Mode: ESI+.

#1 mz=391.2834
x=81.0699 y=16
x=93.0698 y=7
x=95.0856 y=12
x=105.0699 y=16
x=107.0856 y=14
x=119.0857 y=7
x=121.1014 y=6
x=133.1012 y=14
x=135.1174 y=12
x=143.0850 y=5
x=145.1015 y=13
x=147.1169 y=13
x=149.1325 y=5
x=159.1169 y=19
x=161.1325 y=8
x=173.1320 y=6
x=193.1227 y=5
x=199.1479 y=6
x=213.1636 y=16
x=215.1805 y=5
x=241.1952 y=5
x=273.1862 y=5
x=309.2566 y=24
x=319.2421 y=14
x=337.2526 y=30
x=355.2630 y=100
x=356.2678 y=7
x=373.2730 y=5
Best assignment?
Peaks explained: 355.2630 C24H35O2+, 337.2526 C24H33O+, 309.2566 C23H33+. Likely formula C24H38O4 ([M+H]+, ion C24H39O4+). Likely class: Steroids and steroid derivatives. RT 256 s.
Possible structures for C24H38O4 [M+H]+ (probability): 0.09 CC(CCC(=O)O)C1CCC2C3CC(=O)C4CC(O)CCC4(C)C3CCC12C; 0.05 3beta,7beta-Dihydroxychol-5-en-24-oic Acid, CC(CCC(=O)O)C1CCC2C3C(O)C=C4CC(O)CCC4(C)C3CCC12C; 0.86 not listed

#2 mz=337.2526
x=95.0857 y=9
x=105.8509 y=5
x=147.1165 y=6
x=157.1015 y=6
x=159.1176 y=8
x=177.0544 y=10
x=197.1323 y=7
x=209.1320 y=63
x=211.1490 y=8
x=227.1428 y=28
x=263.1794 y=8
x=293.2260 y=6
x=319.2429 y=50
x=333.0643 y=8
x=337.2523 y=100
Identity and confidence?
Tentative composition C24H33O+. RT 267 s.

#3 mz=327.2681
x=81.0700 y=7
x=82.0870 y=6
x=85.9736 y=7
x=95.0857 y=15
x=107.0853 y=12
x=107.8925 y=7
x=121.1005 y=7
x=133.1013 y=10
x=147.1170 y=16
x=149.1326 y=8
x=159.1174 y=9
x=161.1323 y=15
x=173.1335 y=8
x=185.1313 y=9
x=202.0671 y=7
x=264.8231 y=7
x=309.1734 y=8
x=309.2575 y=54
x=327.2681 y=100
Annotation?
The ion is C23H35O+. RT 271 s.
Possible structures (probability): 0.07 C=C(C)C1=C(C)CC2C3CC=C4CC(O)CCC4(C)C3CCC12C as [M+H]+; 0.04 Dimepregnen, CC(=O)C1C(C)CC2C3CC(C)C4=CC(O)CCC4(C)C3CCC21C as [M+H-H2O]+; 0.04 C=C(C)C1C=CC2C3CC=C4CC(C)(O)CCC4(C)C3CCC12C as [M+H]+; 0.04 CC(=O)C1(C)C(C)CC2C3CCC4=CC(O)CCC4(C)C3CCC21C as [M+H-H2O]+; 0.03 CC12CCC3C(CC=C4CCCCC43C)C1CC(C1CCC1)C2=O as [M+H]+; 0.78 not listed

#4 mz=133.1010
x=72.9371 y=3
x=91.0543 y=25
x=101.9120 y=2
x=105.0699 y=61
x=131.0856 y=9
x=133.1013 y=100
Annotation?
The ion is C10H13+. RT 261 s.

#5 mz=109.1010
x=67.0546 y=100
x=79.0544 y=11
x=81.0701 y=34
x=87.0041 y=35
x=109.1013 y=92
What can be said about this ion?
Fragment formulas: 81.0701 C6H9+, 67.0546 C5H7+. The ion is C8H13+. RT 265 s.

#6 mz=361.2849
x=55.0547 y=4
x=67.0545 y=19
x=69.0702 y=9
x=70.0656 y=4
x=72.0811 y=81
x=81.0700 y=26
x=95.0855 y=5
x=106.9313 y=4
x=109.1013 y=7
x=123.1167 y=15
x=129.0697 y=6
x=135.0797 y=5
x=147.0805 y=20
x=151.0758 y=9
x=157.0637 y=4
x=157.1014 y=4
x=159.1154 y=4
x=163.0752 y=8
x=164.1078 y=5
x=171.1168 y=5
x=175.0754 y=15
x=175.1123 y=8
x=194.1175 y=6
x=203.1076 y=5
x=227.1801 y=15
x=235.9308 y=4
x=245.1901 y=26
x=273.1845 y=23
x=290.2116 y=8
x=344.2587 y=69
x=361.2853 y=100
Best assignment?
The ion is C22H37N2O2+. RT 275 s.

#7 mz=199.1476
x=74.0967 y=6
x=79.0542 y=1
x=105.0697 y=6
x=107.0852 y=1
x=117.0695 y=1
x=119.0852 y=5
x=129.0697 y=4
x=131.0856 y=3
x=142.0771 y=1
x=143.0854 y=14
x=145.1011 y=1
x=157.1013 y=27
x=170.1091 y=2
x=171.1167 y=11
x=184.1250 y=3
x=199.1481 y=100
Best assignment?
Main product ions: 171.1167 C13H15+, 157.1013 C12H13+, 143.0854 C11H11+, 129.0697 C10H9+, 119.0852 C9H11+, 105.0697 C8H9+. The ion is C15H19+. May be an in-source fragment. RT 255 s.

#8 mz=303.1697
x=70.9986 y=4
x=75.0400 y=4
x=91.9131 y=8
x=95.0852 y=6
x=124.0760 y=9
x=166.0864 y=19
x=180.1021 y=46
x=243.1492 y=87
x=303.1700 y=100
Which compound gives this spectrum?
Likely formula C17H22N2O3 ([M+H]+, ion C17H23N2O3+). RT 274 s.
Possible structures for C17H22N2O3 [M+H]+ (probability): 0.17 CCC1=C(C)C(=O)NC1=Cc1[nH]c(C)c(CCC(=O)O)c1C; 0.04 CCC1=C(C)C(=O)NC1=Cc1[nH]c(C)c(CC(=O)OC)c1C; 0.04 C=CC1=C(C)C(Cc2[nH]cc(CCC(=O)OC)c2C)NC1=O; 0.75 not listed

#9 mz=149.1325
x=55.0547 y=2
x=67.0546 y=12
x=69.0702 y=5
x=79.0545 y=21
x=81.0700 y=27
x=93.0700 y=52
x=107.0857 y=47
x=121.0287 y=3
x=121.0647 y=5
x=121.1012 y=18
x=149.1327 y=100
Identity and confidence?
Fragments: 107.0857 C8H11+, 93.0700 C7H9+, 81.0700 C6H9+, 79.0545 C6H7+. The ion is C11H17+. RT 263 s.

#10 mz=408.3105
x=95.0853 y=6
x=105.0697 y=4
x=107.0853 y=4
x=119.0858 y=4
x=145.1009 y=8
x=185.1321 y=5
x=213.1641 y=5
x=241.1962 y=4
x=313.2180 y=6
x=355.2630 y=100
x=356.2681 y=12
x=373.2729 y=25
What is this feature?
The ion is C24H42NO4+. RT 256 s.

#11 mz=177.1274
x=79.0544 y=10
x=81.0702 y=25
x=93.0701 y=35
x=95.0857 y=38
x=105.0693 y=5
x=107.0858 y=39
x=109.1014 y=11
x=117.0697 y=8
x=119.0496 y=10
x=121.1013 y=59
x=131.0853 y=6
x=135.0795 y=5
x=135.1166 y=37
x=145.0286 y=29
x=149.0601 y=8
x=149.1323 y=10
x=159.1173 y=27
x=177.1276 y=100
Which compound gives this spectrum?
Fragments: 159.1173 C12H15+, 135.1166 C10H15+, 121.1013 C9H13+, 107.0858 C8H11+, 95.0857 C7H11+, 93.0701 C7H9+. The ion is C12H17O+. RT 264 s.

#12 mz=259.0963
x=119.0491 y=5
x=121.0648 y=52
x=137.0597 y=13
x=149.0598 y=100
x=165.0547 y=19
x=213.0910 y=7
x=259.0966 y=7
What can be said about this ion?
O-Desmethylangolensin, CC(C(=O)c1ccc(O)cc1O)c1ccc(O)cc1; C15H14O4, [M+H]+. No standard was run. Likely class: Stilbenes. RT 266 s.
Possible structures for C15H14O4 [M+H]+ (probability): 0.97 O-Desmethylangolensin, CC(C(=O)c1ccc(O)cc1O)c1ccc(O)cc1; 0.03 not listed

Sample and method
Sample origin: Mus musculus
Mass spectrometer: Q Exactive
Study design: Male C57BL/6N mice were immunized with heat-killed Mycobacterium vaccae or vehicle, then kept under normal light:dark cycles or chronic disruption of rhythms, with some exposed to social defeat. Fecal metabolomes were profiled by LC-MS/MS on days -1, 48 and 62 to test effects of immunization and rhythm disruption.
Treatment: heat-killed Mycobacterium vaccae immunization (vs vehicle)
Material: feces
Setting: normal light:dark cycle
Latitude and longitude as deposited: 40.10 N, 107.25 W
Strain: C57BL/6N
Time: day -1
Method: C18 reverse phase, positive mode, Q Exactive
Social defeat: SHC
Dataset: ONR Primary - Stool
Tags: GNPS, stool, sleep, metabolomics
